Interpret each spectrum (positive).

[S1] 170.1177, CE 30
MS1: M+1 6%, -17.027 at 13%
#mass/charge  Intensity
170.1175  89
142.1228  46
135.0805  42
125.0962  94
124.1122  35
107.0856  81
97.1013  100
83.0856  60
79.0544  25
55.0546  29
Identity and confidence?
Composition C9H16NO2+; not identified further. Confidence 1.00. RT = 2.1 min.
Peaks:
  170.1175: C9H16NO2+ precursor
  142.1228: C8H16NO+ loss of CO
  135.0805: C9H11O+ loss of H2O + NH3
  125.0962: C8H13O+ loss of CH3NO
  124.1122: C8H14N+ loss of CH2O2
  107.0856: C8H11+ loss of CH5NO2
  97.1013: C7H13+ loss of C2H3NO2
  83.0856: C6H11+ loss of C3H5NO2
  79.0544: C6H7+ loss of C3H9NO2
  55.0546: C4H7+

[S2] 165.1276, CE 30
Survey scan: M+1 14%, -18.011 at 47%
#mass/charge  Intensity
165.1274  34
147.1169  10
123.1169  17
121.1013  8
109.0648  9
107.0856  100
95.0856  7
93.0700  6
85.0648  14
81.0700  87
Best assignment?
Composition C11H17O+; not identified further. Confidence 1.00. RT = 2.1 min.
Peaks:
  165.1274: C11H17O+ precursor
  147.1169: C11H15+ loss of H2O
  123.1169: C9H15+ loss of C2H2O
  121.1013: C9H13+ loss of C2H4O
  109.0648: C7H9O+ loss of C4H8
  107.0856: C8H11+ loss of C3H6O
  95.0856: C7H11+ loss of C4H6O
  93.0700: C7H9+ loss of C4H8O
  85.0648: C5H9O+ loss of C6H8
  81.0700: C6H9+ loss of C5H8O

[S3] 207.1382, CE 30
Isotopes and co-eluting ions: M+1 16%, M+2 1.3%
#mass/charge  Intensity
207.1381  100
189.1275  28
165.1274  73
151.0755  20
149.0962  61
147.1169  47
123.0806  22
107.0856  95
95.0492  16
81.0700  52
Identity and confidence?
Composition C13H19O2+; not identified further. Confidence 0.98. RT = 2.1 min.
Peaks:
  207.1381: C13H19O2+ precursor
  189.1275: C13H17O+ loss of H2O
  165.1274: C11H17O+ loss of C2H2O
  151.0755: C9H11O2+ loss of C4H8
  149.0962: C10H13O+ loss of C3H6O
  147.1169: C11H15+ loss of C2H4O2
  123.0806: C8H11O+ loss of C5H8O
  107.0856: C8H11+
  95.0492: C6H7O+
  81.0700: C6H9+

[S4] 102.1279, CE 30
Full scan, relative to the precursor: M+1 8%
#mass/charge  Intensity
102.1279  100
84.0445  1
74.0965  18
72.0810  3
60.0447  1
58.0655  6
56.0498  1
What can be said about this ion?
Likely formula C6H15N ([M+H]+, ion C6H16N+). Class: Organonitrogen compounds. Confidence 0.92. RT = 2.1 min.
Possible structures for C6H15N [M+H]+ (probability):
  Triethylamine, CCN(CC)CC: 0.45
  not listed: 0.55
Peaks:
  102.1279: C6H16N+ precursor
  74.0965: C4H12N+ loss of C2H4
  72.0810: C4H10N+ loss of C2H6
  58.0655: C3H8N+ loss of C3H8

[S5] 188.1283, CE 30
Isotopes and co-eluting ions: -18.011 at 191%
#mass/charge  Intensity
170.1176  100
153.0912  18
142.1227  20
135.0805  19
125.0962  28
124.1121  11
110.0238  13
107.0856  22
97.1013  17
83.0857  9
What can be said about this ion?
Likely formula C9H17NO3 ([M+H]+, ion C9H18NO3+). Confidence 0.97. RT = 2.1 min.
Possible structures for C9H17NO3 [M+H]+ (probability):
  9-amino-9-oxononanoic acid, NC(=O)CCCCCCCC(=O)O: 0.35
  8-amino-7-oxononanoic acid, CC(N)C(=O)CCCCCC(=O)O: 0.07
  8-amino-2-methyl-8-oxooctanoic acid, CC(CCCCCC(N)=O)C(=O)O: 0.05
  not listed: 0.53
Peaks:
  170.1176: C9H16NO2+ loss of H2O
  153.0912: C9H13O2+ loss of H2O + NH3
  142.1227: C8H16NO+ loss of CH2O2
  135.0805: C9H11O+ loss of 2 H2O + NH3
  125.0962: C8H13O+ loss of CH5NO2
  124.1121: C8H14N+ loss of CH2O2 + H2O
  107.0856: C8H11+ loss of CH7NO3
  97.1013: C7H13+ loss of C2H5NO3
  83.0857: C6H11+

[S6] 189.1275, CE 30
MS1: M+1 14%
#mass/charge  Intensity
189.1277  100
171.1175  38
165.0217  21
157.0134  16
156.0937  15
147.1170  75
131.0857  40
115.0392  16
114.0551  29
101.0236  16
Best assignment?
Composition C13H17O+; not identified further. Confidence 0.96. RT = 2.2 min.
Peaks:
  189.1277: C13H17O+ precursor
  171.1175: C13H15+ loss of H2O
  156.0937: C12H12+•
  147.1170: C11H15+ loss of C2H2O
  131.0857: C10H11+ loss of C3H6O

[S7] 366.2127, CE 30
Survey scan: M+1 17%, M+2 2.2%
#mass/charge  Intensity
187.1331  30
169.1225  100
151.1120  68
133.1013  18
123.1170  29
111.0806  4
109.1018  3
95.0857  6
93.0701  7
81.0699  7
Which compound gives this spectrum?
Likely formula C16H28O8 ([M+NH4]+, ion C16H32NO8+). Confidence 0.99. RT = 2.2 min.
Peaks:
  187.1331: C10H19O3+
  169.1225: C10H17O2+
  151.1120: C10H15O+
  133.1013: C10H13+
  123.1170: C9H15+
  111.0806: C7H11O+
  95.0857: C7H11+
  93.0701: C7H9+
  81.0699: C6H9+

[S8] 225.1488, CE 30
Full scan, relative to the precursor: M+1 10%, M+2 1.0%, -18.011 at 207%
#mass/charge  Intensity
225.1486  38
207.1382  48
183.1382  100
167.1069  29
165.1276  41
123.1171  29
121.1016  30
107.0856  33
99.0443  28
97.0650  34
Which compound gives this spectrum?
Composition C13H21O3+; not identified further. Confidence 1.00. RT = 2.2 min.
Peaks:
  225.1486: C13H21O3+ precursor
  207.1382: C13H19O2+ loss of H2O
  183.1382: C11H19O2+ loss of C2H2O
  167.1069: C10H15O2+ loss of C3H6O
  165.1276: C11H17O+ loss of C2H4O2
  123.1171: C9H15+
  121.1016: C9H13+
  107.0856: C8H11+
  99.0443: C5H7O2+
  97.0650: C6H9O+

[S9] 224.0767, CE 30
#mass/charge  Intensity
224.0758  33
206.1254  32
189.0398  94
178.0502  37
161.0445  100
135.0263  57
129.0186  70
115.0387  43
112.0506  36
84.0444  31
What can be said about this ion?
Composition C7H14NO7+; not identified further. Confidence 0.99. RT = 2.2 min.
Peaks:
  224.0758: C7H14NO7+ precursor
  189.0398: C7H9O6+ loss of H2O + NH3
  161.0445: C6H9O5+ loss of CH5NO2
  129.0186: C5H5O4+ loss of C2H9NO3
  115.0387: C5H7O3+

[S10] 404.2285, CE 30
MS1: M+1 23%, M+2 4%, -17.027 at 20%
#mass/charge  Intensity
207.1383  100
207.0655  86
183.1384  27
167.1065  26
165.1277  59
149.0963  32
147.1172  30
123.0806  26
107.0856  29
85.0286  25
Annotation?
Likely formula C19H30O8 ([M+NH4]+, ion C19H34NO8+). Confidence 0.99. RT = 2.2 min.
Possible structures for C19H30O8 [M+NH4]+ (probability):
  CC(=O)C=CC12OC1(C)CC(OC1OC(CO)C(O)C(O)C1O)CC2(C)C: 0.09
  Sonchuionoside C, CC(=O)C=CC1=C(C)C(O)C(OC2OC(CO)C(O)C(O)C2O)CC1(C)C: 0.03
  not listed: 0.88
Peaks:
  207.1383: C13H19O2+
  207.0655: C11H11O4+
  183.1384: C11H19O2+
  167.1065: C10H15O2+
  165.1277: C11H17O+
  149.0963: C10H13O+
  147.1172: C11H15+
  123.0806: C8H11O+
  107.0856: C8H11+
  85.0286: C4H5O2+

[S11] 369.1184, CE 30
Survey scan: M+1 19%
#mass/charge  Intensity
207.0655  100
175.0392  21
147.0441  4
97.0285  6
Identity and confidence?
Composition C17H21O9+; not identified further. Class: Cinnamic acids and derivatives. Confidence 1.00. RT = 2.2 min.
Peaks:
  207.0655: C11H11O4+
  175.0392: C10H7O3+
  97.0285: C5H5O2+

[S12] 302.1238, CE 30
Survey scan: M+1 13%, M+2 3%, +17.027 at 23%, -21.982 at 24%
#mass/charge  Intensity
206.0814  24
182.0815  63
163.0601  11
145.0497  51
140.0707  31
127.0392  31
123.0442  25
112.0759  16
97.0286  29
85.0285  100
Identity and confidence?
Composition C13H20NO7+; not identified further. Confidence 0.97. RT = 2.2 min.
Peaks:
  206.0814: C11H12NO3+ loss of C2H8O4
  182.0815: C9H12NO3+
  163.0601: C6H11O5+
  145.0497: C6H9O4+
  140.0707: C7H10NO2+
  127.0392: C6H7O3+
  123.0442: C7H7O2+
  112.0759: C6H10NO+
  97.0286: C5H5O2+
  85.0285: C4H5O2+

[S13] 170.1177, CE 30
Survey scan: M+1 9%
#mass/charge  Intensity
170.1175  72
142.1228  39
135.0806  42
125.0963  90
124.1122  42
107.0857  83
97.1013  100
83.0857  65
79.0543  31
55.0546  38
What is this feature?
Composition C9H16NO2+; not identified further. Confidence 1.00. RT = 2.2 min.
Peaks:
  170.1175: C9H16NO2+ precursor
  142.1228: C8H16NO+ loss of CO
  135.0806: C9H11O+ loss of H2O + NH3
  125.0963: C8H13O+ loss of CH3NO
  124.1122: C8H14N+ loss of CH2O2
  107.0857: C8H11+ loss of CH5NO2
  97.1013: C7H13+ loss of C2H3NO2
  83.0857: C6H11+ loss of C3H5NO2
  79.0543: C6H7+ loss of C3H9NO2
  55.0546: C4H7+

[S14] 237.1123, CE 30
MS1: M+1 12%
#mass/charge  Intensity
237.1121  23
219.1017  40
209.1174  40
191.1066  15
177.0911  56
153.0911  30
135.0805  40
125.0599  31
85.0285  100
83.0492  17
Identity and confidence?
Likely formula C13H16O4 ([M+H]+, ion C13H17O4+). Confidence 0.81. RT = 2.2 min.
Possible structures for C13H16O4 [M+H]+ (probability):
  CC1(C)CC(=O)C2=C(C1)OC1OC(=O)CC21C: 0.08
  CC1(C)CC(=O)C2=C(C1)OC1(C)OC(=O)CC21: 0.05
  not listed: 0.87
Peaks:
  237.1121: C13H17O4+ precursor
  219.1017: C13H15O3+ loss of H2O
  209.1174: C12H17O3+ loss of CO
  191.1066: C12H15O2+ loss of CH2O2
  177.0911: C11H13O2+ loss of C2H4O2
  153.0911: C9H13O2+ loss of C4H4O2
  135.0805: C9H11O+
  125.0599: C7H9O2+
  85.0285: C4H5O2+
  83.0492: C5H7O+

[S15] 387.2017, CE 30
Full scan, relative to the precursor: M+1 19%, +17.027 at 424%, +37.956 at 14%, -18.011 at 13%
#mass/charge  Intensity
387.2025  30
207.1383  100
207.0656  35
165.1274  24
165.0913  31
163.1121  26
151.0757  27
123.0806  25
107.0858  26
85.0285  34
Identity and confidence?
Likely formula C19H30O8 ([M+H]+, ion C19H31O8+). Confidence 0.83. RT = 2.2 min.
Possible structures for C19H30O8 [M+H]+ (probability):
  CC(=O)C=CC12OC1(C)CC(OC1OC(CO)C(O)C(O)C1O)CC2(C)C: 0.17
  CC(=O)C=CC12OC(CC1(C)C)CC2(C)OC1OC(CO)C(O)C(O)C1O: 0.04
  CC(=O)CCC1=C(C)C(=O)C(OC2OC(CO)C(O)C(O)C2O)CC1(C)C: 0.03
  not listed: 0.76
Peaks:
  387.2025: C19H31O8+ precursor
  207.1383: C13H19O2+
  207.0656: C11H11O4+
  165.1274: C11H17O+
  165.0913: C10H13O2+
  163.1121: C11H15O+
  151.0757: C9H11O2+
  123.0806: C8H11O+
  107.0858: C8H11+
  85.0285: C4H5O2+

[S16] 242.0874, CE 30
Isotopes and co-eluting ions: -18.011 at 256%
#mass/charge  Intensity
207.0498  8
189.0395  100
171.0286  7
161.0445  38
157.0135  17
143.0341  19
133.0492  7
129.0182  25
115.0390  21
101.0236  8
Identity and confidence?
Likely formula C7H12O8 ([M+NH4]+, ion C7H16NO8+). Confidence 1.00. RT = 2.2 min.
Possible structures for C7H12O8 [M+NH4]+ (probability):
  2,3,5-trihydroxy-4-methoxyhexanedioic acid, COC(C(O)C(=O)O)C(O)C(O)C(=O)O: 0.07
  3,4,5,6-tetrahydroxy-4-methoxyoxane-2-carboxylic acid, COC1(O)C(O)C(O)OC(C(=O)O)C1O: 0.04
  3,4,5,6-tetrahydroxy-3-methoxyoxane-2-carboxylic acid, COC1(O)C(C(=O)O)OC(O)C(O)C1O: 0.04
  2,3,4-trihydroxy-5-methoxyhexanedioic acid, COC(C(=O)O)C(O)C(O)C(O)C(=O)O (in silico): 0.03
  not listed: 0.82
Peaks:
  207.0498: C7H11O7+ loss of H2O + NH3
  189.0395: C7H9O6+ loss of 2 H2O + NH3
  171.0286: C7H7O5+ loss of H9NO3
  161.0445: C6H9O5+ loss of CH7NO3
  157.0135: C6H5O5+ loss of CH11NO3
  143.0341: C6H7O4+ loss of CH9NO4
  133.0492: C5H9O4+
  129.0182: C5H5O4+
  115.0390: C5H7O3+
  101.0236: C4H5O3+

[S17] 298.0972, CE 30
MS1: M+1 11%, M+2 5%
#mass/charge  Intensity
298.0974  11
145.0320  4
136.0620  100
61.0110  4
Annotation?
C11H15N5O3S, seen as [M+H]+. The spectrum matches 5'-methylthioadenosine, CSCC1OC(n2cnc3c(N)ncnc32)C(O)C1O (MSI level 2). Class: Nucleosides, nucleotides, and analogues / 5-deoxyribonucleosides. RT = 2.2 min.
Peaks:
  298.0974: C11H16N5O3S+ precursor
  145.0320: C6H9O2S+
  136.0620: C5H6N5+ protonated adenine
  61.0110: C2H5S+

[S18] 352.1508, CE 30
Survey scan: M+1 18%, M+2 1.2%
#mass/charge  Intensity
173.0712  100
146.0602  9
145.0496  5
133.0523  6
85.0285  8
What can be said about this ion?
Likely formula C16H18N2O6 ([M+NH4]+, ion C16H22N3O6+). Confidence 0.99. RT = 2.2 min.
Possible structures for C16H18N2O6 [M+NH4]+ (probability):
  Cappariloside A, N#CCc1c[nH]c2cccc(OC3OC(CO)C(O)C(O)C3O)c12: 0.23
  N#CCc1c[nH]c2cc(OC3OC(CO)C(O)C(O)C3O)ccc12: 0.08
  not listed: 0.69
Peaks:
  173.0712: C10H9N2O+
  146.0602: C9H8NO+
  145.0496: C6H9O4+
  85.0285: C4H5O2+

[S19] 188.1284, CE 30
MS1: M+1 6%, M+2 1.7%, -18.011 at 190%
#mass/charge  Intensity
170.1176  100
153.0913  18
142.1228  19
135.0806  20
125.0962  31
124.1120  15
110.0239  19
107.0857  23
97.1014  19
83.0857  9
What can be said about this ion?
Likely formula C9H17NO3 ([M+H]+, ion C9H18NO3+). Class: Fatty Acyls. Confidence 0.96. RT = 2.2 min.
Possible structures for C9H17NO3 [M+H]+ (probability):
  9-amino-9-oxononanoic acid, NC(=O)CCCCCCCC(=O)O: 0.35
  8-amino-7-oxononanoic acid, CC(N)C(=O)CCCCCC(=O)O: 0.07
  8-amino-2-methyl-8-oxooctanoic acid, CC(CCCCCC(N)=O)C(=O)O: 0.05
  not listed: 0.53
Peaks:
  170.1176: C9H16NO2+ loss of H2O
  153.0913: C9H13O2+ loss of H2O + NH3
  142.1228: C8H16NO+ loss of CH2O2
  135.0806: C9H11O+ loss of 2 H2O + NH3
  125.0962: C8H13O+ loss of CH5NO2
  124.1120: C8H14N+ loss of CH2O2 + H2O
  107.0857: C8H11+ loss of CH7NO3
  97.1014: C7H13+ loss of C2H5NO3
  83.0857: C6H11+

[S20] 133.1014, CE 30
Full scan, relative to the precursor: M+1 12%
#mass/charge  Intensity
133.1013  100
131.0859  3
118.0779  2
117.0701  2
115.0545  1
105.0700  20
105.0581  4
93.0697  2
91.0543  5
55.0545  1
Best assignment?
Composition C10H13+; not identified further. Confidence 1.00. RT = 2.2 min.
Peaks:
  133.1013: C10H13+ precursor
  118.0779: C9H10+•
  117.0701: C9H9+ loss of CH4
  105.0700: C8H9+ loss of C2H4
  93.0697: C7H9+ loss of C3H4
  91.0543: C7H7+ loss of C3H6

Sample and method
Source: Arabidopsis thaliana
Mass spectrometer: Thermo Q Exactive HF hybrid Orbitrap
Material: plant tissue
Method: HILIC amide, positive mode
Data set: Arabidopsis Nit1 knockout metabolomics
